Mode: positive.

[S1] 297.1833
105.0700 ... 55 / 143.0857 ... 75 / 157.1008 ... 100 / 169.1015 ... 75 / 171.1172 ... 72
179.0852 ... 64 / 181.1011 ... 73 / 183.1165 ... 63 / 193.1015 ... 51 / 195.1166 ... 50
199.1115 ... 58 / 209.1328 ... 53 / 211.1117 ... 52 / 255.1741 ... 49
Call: Ion formula C20H25O2+; adduct and structure open. RT 542 s.
Annotated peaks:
  105.0700 = C8H9+
  143.0857 = C11H11+
  157.1008 = C12H13+
  169.1015 = C13H13+
  171.1172 = C13H15+
  179.0852 = C14H11+
  181.1011 = C14H13+
  183.1165 = C14H15+
  193.1015 = C15H13+
  195.1166 = C15H15+
  199.1115 = C14H15O+
  209.1328 = C16H17+
  211.1117 = C15H15O+
  255.1741 = C18H23O+

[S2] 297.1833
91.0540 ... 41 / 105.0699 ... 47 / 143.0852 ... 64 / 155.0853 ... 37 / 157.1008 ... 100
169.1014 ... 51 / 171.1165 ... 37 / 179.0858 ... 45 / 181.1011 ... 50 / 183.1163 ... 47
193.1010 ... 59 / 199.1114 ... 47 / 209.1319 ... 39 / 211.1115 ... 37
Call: Ion formula C20H25O2+; adduct and structure open. RT 544 s.
Annotated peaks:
  91.0540 = C7H7+
  105.0699 = C8H9+
  143.0852 = C11H11+
  155.0853 = C12H11+
  157.1008 = C12H13+
  169.1014 = C13H13+
  171.1165 = C13H15+
  179.0858 = C14H11+
  181.1011 = C14H13+
  183.1163 = C14H15+
  193.1010 = C15H13+
  199.1114 = C14H15O+
  209.1319 = C16H17+
  211.1115 = C15H15O+

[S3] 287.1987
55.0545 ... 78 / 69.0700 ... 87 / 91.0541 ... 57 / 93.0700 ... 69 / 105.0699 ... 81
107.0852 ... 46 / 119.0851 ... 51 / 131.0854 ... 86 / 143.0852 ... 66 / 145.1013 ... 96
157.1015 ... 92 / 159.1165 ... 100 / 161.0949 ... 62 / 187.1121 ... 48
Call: Tentative composition C19H27O2+. RT 544 s.
Annotated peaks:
  55.0545 = C4H7+
  69.0700 = C5H9+
  91.0541 = C7H7+
  93.0700 = C7H9+
  105.0699 = C8H9+
  107.0852 = C8H11+
  119.0851 = C9H11+
  131.0854 = C10H11+
  143.0852 = C11H11+
  145.1013 = C11H13+
  157.1015 = C12H13+
  159.1165 = C12H15+
  187.1121 = C13H15O+

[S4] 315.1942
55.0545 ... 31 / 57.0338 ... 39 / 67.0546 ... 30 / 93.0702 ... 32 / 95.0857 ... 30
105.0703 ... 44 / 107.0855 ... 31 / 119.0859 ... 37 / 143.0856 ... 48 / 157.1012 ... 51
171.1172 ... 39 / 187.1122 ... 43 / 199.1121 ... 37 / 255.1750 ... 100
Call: Ion formula C20H27O3+; adduct and structure open. RT 541 s.
Annotated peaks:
  55.0545 = C4H7+
  57.0338 = C3H5O+
  67.0546 = C5H7+
  93.0702 = C7H9+
  95.0857 = C7H11+
  105.0703 = C8H9+
  107.0855 = C8H11+
  119.0859 = C9H11+
  143.0856 = C11H11+
  157.1012 = C12H13+
  171.1172 = C13H15+
  187.1122 = C13H15O+
  199.1121 = C14H15O+
  255.1750 = C18H23O+

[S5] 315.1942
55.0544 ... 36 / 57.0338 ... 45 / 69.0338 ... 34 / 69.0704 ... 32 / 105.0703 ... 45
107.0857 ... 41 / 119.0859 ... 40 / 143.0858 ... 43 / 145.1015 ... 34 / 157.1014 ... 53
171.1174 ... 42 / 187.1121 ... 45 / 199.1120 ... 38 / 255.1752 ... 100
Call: Ion formula C20H27O3+; adduct and structure open. RT 544 s.
Annotated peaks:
  55.0544 = C4H7+
  57.0338 = C3H5O+
  69.0338 = C4H5O+
  69.0704 = C5H9+
  105.0703 = C8H9+
  107.0857 = C8H11+
  119.0859 = C9H11+
  143.0858 = C11H11+
  145.1015 = C11H13+
  157.1014 = C12H13+
  171.1174 = C13H15+
  187.1121 = C13H15O+
  199.1120 = C14H15O+
  255.1752 = C18H23O+

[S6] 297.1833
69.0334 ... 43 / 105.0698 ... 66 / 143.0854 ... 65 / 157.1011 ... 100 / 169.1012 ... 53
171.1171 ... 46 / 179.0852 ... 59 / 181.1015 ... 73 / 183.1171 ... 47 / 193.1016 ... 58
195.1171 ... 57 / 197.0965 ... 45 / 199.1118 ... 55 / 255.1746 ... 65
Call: Ion formula C20H25O2+; adduct and structure open. RT 546 s.
Annotated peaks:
  69.0334 = C4H5O+
  105.0698 = C8H9+
  143.0854 = C11H11+
  157.1011 = C12H13+
  169.1012 = C13H13+
  171.1171 = C13H15+
  179.0852 = C14H11+
  181.1015 = C14H13+
  183.1171 = C14H15+
  193.1016 = C15H13+
  195.1171 = C15H15+
  197.0965 = C14H13O+
  199.1118 = C14H15O+
  255.1746 = C18H23O+

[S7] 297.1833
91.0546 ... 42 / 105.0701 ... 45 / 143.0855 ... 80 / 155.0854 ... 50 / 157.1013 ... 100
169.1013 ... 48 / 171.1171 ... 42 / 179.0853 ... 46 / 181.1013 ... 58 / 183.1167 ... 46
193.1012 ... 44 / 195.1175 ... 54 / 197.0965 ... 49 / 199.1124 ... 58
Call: Ion formula C20H25O2+; adduct and structure open. RT 545 s.
Annotated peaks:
  91.0546 = C7H7+
  105.0701 = C8H9+
  143.0855 = C11H11+
  155.0854 = C12H11+
  157.1013 = C12H13+
  169.1013 = C13H13+
  171.1171 = C13H15+
  179.0853 = C14H11+
  181.1013 = C14H13+
  183.1167 = C14H15+
  193.1012 = C15H13+
  195.1175 = C15H15+
  197.0965 = C14H13O+
  199.1124 = C14H15O+

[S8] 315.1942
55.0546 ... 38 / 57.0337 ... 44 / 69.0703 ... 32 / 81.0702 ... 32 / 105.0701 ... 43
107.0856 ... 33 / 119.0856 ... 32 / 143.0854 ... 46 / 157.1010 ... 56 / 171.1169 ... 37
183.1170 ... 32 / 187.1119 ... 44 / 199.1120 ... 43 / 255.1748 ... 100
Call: Ion formula C20H27O3+; adduct and structure open. RT 545 s.
Annotated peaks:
  55.0546 = C4H7+
  57.0337 = C3H5O+
  69.0703 = C5H9+
  81.0702 = C6H9+
  105.0701 = C8H9+
  107.0856 = C8H11+
  119.0856 = C9H11+
  143.0854 = C11H11+
  157.1010 = C12H13+
  171.1169 = C13H15+
  183.1170 = C14H15+
  187.1119 = C13H15O+
  199.1120 = C14H15O+
  255.1748 = C18H23O+

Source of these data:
Sample origin: Sandwithia guyanensis
Mass spectrometer: 6520 Quadrupole Time-of-Flight LC/MS
Preparation in this study: Bark extract fractionated chromatographically; fractions analysed by LC-MS/MS in positive mode on an Agilent 6520 QTOF.
Fraction: F6
Material: bark
Study: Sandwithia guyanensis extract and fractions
